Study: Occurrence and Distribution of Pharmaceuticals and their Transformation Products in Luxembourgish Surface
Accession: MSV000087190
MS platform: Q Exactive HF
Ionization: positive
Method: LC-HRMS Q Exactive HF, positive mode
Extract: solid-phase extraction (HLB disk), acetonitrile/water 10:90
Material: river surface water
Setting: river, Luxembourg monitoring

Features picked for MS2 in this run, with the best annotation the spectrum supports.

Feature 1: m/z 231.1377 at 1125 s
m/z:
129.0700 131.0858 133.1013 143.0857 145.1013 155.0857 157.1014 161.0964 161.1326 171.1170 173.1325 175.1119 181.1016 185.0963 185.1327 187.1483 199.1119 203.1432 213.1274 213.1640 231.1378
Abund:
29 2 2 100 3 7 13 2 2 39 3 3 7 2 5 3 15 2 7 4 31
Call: The ion is C15H19O2+. (p = 0.99)

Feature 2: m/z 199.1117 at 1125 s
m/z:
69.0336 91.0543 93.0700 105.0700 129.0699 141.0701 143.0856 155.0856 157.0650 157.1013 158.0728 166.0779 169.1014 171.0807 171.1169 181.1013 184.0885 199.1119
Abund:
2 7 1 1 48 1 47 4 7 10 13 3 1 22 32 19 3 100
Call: The ion is C14H15O+. (p = 1.00)

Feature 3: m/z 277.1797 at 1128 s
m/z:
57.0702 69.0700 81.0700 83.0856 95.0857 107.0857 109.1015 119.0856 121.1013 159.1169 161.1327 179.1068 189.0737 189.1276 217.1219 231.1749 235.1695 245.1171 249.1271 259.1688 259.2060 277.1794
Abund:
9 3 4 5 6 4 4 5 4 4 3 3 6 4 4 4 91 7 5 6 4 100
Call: The ion is C17H25O3+. (p = 1.00)
